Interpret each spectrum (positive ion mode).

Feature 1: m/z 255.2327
5-20%: 107.0859 [C8H11+ (loss of C8H20O2)], 111.0806 [C7H11O+ (loss of C9H20O)], 121.1025 [C9H13+ (loss of C7H18O2)], 129.0911 [C7H13O2+ (loss of C9H18)], 139.1130 [C9H15O+ (loss of C7H16O)], 149.1311, 153.1272 [C10H17O+ (loss of C6H14O)], 167.1435 [C11H19O+ (loss of C5H12O)], 171.1348, 199.1724, 220.2139
>20%: 125.0944 [C8H13O+ (loss of C8H18O)], 135.1158 [C10H15+ (loss of C6H16O2)], 137.1337 [C10H17+ (loss of C6H14O2)], 219.2119 [C16H27+ (loss of 2 H2O)], 237.2226 [C16H29O+ (loss of H2O)], 238.2239, 255.2303 [precursor]
Assignment: Composition C16H31O2+; not identified further. Class: Lactones. (p = 1.00). Observed at 429 s.

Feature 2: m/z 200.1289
<5%: 95.0874, 96.0890
5-20%: 112.1116 [C7H14N+ (loss of C3H4O3)], 155.1272
>20%: 154.1238 [C9H16NO+ (loss of CH2O2)], 200.1286 [precursor]
Assignment: Ion C10H18NO3+, likely [M+H]+ of C10H17NO3; structure open. Class: Carboxylic acids and derivatives. (p = 0.97). Observed at 122 s.
Ranked candidates for C10H17NO3 [M+H]+: 4-(acetamidomethyl)cyclohexane-1-carboxylic acid, CC(=O)NCC1CCC(C(=O)O)CC1 27%; 1-acetamido-4-methylcyclohexane-1-carboxylic acid, CC(=O)NC1(C(=O)O)CCC(C)CC1 7%; 2-acetamido-2-cyclohexylacetic acid, CC(=O)NC(C(=O)O)C1CCCCC1 6%; not listed 60%

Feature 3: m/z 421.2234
<5%: 133.0862, 191.1332, 222.9849, 295.0162, 315.2496, 345.1950, 359.2636, 382.2027, 383.1587, 386.1693, 401.1716, 408.3065, 419.2715
5-20%: 103.0719, 365.1418
>20%: 341.2651 [C18H38NaO4+ (loss of SO3)], 342.2682, 419.1795
Assignment: Ion C18H38NaO7S+, likely [M+Na]+ of C18H38O7S; structure open. Class: Organic sulfuric acids and derivatives. (p = 0.93). Observed at 371 s.
Ranked candidates for C18H38O7S [M+Na]+: 2-[2-(2-dodecoxyethoxy)ethoxy]ethyl hydrogen sulfate, CCCCCCCCCCCCOCCOCCOCCOS(=O)(=O)O 51%; not listed 49%

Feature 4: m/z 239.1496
<5%: 107.0700 [C4H11O3+ from *OCCOCCO], 133.1205, 178.1131, 178.1352, 195.1605, 195.2005, 205.0806, 213.0643, 216.9695, 223.1114
5-20%: 151.0979 [C6H15O4+ from *OCCOCCOCCO], 195.1224 [C8H19O5+ (loss of C2H4O)]
>20%: 89.0586 [C4H9O2+ from *CCOCCO], 133.0858 [C6H13O3+ from *CCOCCOCCO], 177.1129 [C8H17O4+ from *CCOCCOCCOCCO], 239.1497 [precursor]
Assignment: pentaethylene glycol, OCCOCCOCCOCCOCCO; C10H22O6, [M+H]+. No standard was run. Class: Organooxygen compounds. (p = 0.91). Observed at 82 s.
Ranked candidates for C10H22O6 [M+H]+: pentaethylene glycol, OCCOCCOCCOCCOCCO 91%; not listed 9%

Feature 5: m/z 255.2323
5-20%: 85.1005 [C6H13+ (loss of C10H18O2)], 93.0695 [C7H9+ (loss of C9H22O2)], 97.1015 [C7H13+ (loss of C9H18O2)], 121.1024 [C9H13+ (loss of C7H18O2)], 125.0966 [C8H13O+ (loss of C8H18O)], 149.1325, 150.1397, 153.1295, 177.1687, 195.1733 [C13H23O+ (loss of C3H8O)], 238.2266
>20%: 135.1152 [C10H15+ (loss of C6H16O2)], 143.1079 [C8H15O2+ (loss of C8H16)], 163.1461, 181.1601 [C12H21O+ (loss of C4H10O)], 219.2144, 237.2208 [C16H29O+ (loss of H2O)], 255.2316 [precursor]
Assignment: Composition C16H31O2+; not identified further. (p = 1.00). Observed at 359 s.

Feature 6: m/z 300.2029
<5%: 300.2005 [precursor]
5-20%: 89.0599 [C4H9O2+ from *CCOCCO], 133.0864 [C6H13O3+ from *CCOCCOCCO], 177.1116, 284.1794
>20%: 283.1756 [C12H27O7+ (loss of NH3)]
Assignment: Hexaethylene glycol, OCCOCCOCCOCCOCCOCCO; C12H26O7, [M+NH4]+. No standard was run. Class: Organooxygen compounds. (p = 0.96). Observed at 122 s.
Ranked candidates for C12H26O7 [M+NH4]+: Hexaethylene glycol, OCCOCCOCCOCCOCCOCCO 96%; not listed 4%

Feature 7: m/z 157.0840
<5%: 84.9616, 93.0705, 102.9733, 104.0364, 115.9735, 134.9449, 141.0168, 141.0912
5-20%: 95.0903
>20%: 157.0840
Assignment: Unassigned. Observed at 119 s.

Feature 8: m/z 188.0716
<5%: 125.9847, 136.0427, 143.9957, 146.1641, 147.0661, 165.0367, 170.1199, 172.0826, 176.9756
5-20%: 118.0656 [C8H8N+ (loss of C3H2O2)], 144.0824 [C10H10N+ (loss of CO2)], 146.0618 [C9H8NO+ (loss of C2H2O)], 153.1267, 170.0605 [C11H8NO+ (loss of H2O)]
>20%: 188.0711 [precursor]
Assignment: Composition C11H10NO2+; not identified further. (p = 0.94). Observed at 65 s.

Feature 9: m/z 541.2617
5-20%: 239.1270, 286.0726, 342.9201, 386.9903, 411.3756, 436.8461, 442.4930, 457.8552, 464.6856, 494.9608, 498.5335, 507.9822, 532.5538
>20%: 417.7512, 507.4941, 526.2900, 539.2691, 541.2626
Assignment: Unassigned. Observed at 170 s.

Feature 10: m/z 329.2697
<5%: 137.1323 [C10H17+ (loss of C9H20O4)], 139.1114, 157.1241
5-20%: 95.0858 [C7H11+], 103.0392 [C4H7O3+], 109.1025 [C8H13+], 121.1024 [C9H13+], 123.1164 [C9H15+], 135.1168 [C10H15+ (loss of C9H22O4)], 163.1491 [C12H19+ (loss of C7H18O4)], 220.2152, 238.2247, 312.2592
>20%: 219.2115 [C16H27+ (loss of C3H10O4)], 237.2229 [C16H29O+ (loss of C3H8O3)], 255.2330 [C16H31O2+ (loss of C3H6O2)], 311.2594 [C19H35O3+ (loss of H2O)], 329.2692 [precursor]
Assignment: Composition C19H37O4+; not identified further. (p = 1.00). Observed at 403 s.

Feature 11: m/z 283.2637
>20%: 97.0999 [C7H13+ (loss of C11H22O2)], 109.1042, 127.1430, 135.1191, 139.1122 [C9H15O+ (loss of C9H20O)], 167.1435 [C11H19O+ (loss of C7H16O)], 177.1673, 185.1527 [C11H21O2+ (loss of C7H14)], 189.1456, 199.1714 [C12H23O2+ (loss of C6H12)], 199.2051 [C13H27O+ (loss of C5H8O)], 227.2037, 246.8586, 247.2434 [C18H31+ (loss of 2 H2O)], 248.2507, 265.2549 [C18H33O+ (loss of H2O)], 266.2576, 283.2649 [precursor]
Assignment: Composition C18H35O2+; not identified further. (p = 0.99). Observed at 467 s.

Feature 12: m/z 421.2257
<5%: 153.0651, 222.9728, 275.2117, 277.0914, 419.4207
5-20%: 227.2028 [C14H27O2+ (loss of C4H11NaO5S)], 240.9844, 277.0040, 342.2665, 365.1448, 401.1668, 403.1844, 419.1816, 419.2201
>20%: 341.2689 [C18H38NaO4+ (loss of SO3)]
Assignment: Ion C18H38NaO7S+, likely [M+Na]+ of C18H38O7S; structure open. Class: Organic sulfuric acids and derivatives. (p = 0.93). Observed at 373 s.
Ranked candidates for C18H38O7S [M+Na]+: 2-[2-(2-dodecoxyethoxy)ethoxy]ethyl hydrogen sulfate, CCCCCCCCCCCCOCCOCCOCCOS(=O)(=O)O 49%; not listed 51%

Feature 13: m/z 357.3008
5-20%: 93.0701 [C7H9+], 95.0862 [C7H11+], 107.0852 [C8H11+], 109.1015 [C8H13+], 121.1030 [C9H13+], 123.1191, 125.0959 [C8H13O+], 135.1177 [C10H15+], 137.1323 [C10H17+], 153.1158, 195.1724 [C13H23O+ (loss of C8H18O3)], 266.2551, 283.2687, 284.2669
>20%: 247.2423 [C18H31+ (loss of C3H10O4)], 265.2549 [C18H33O+ (loss of C3H8O3)], 339.2908 [C21H39O3+ (loss of H2O)], 357.3013 [precursor]
Assignment: Tentative: MG 18:1 (C21H40O4, [M+H]+). (monoacylglycerol). Observed at 441 s.

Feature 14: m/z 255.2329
5-20%: 107.0826, 111.0809 [C7H11O+ (loss of C9H20O)], 115.0745 [C6H11O2+ (loss of C10H20)], 127.1465 [C9H19+ (loss of C7H12O2)], 137.1320 [C10H17+ (loss of C6H14O2)], 139.1108 [C9H15O+ (loss of C7H16O)], 149.1332, 157.0993, 163.1489, 167.1432 [C11H19O+ (loss of C5H12O)], 181.1608 [C12H21O+ (loss of C4H10O)], 186.1540, 220.2156, 238.2283
>20%: 97.1006 [C7H13+ (loss of C9H18O2)], 219.2121 [C16H27+ (loss of 2 H2O)], 237.2219 [C16H29O+ (loss of H2O)], 255.2325 [precursor]
Assignment: Composition C16H31O2+; not identified further. (p = 1.00). Observed at 358 s.

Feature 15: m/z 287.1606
5-20%: 129.0477, 223.1438 [C12H19N2O2+ (loss of CH2O2 + H2O)], 241.0356, 245.0479, 261.0561, 270.1532, 285.1265
>20%: 110.0954 [C7H12N+ (loss of C6H11NO5)], 111.0418, 129.0714 [C10H9+ (loss of C3H14N2O5)], 154.0744, 157.0875 [C8H13O3+ (loss of C5H10N2O2)], 171.1126 [C8H15N2O2+ (loss of C5H8O3)], 183.0964 [C5H15N2O5+ (loss of C8H8)], 191.0555, 224.1500, 269.1501 [C13H21N2O4+ (loss of H2O)], 285.2704
Assignment: Level 4: C13H22N2O5 | [M+H]+. Observed at 68 s.

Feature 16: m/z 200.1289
<5%: 182.1235
5-20%: 95.0857 [C7H11+ (loss of C3H7NO3)], 112.1133 [C7H14N+ (loss of C3H4O3)], 155.1246
>20%: 154.1234 [C9H16NO+ (loss of CH2O2)], 200.1287 [precursor]
Assignment: Composition C10H18NO3+; not identified further. Class: Carboxylic acids and derivatives. (p = 1.00). Observed at 126 s.

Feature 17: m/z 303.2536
<5%: 75.0452 [C3H7O2+], 85.0972, 111.1478
5-20%: 95.0879, 98.1064, 109.1046, 111.1165 [C8H15+ (loss of C9H20O4)], 123.1174 [C9H15+ (loss of C8H20O4)], 124.1247, 137.1342 [C10H17+ (loss of C7H18O4)], 190.0499, 212.2108, 229.2158 [C14H29O2+ (loss of C3H6O2)], 247.2275 [C14H31O3+ (loss of C3H4O)], 286.2477, 303.2509 [precursor]
>20%: 211.2074 [C14H27O+ (loss of C3H8O3)], 285.2433 [C17H33O3+ (loss of H2O)]
Assignment: [M+H]+ of C17H34O4. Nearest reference: MG 14:0; the fit is partial. Belongs to monoacylglycerol. Observed at 386 s.

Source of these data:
Source: Homo sapiens
Instrument: maXis
Preparation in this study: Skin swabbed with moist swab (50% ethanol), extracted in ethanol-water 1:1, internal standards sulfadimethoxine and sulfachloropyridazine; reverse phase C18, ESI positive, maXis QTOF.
Method: C18 reverse phase, ESI positive, maXis
Material: facial skin swab
Clinical group: healthy
Extract: ethanol-water 1:1
Project: Shiseido skin samples
Accession: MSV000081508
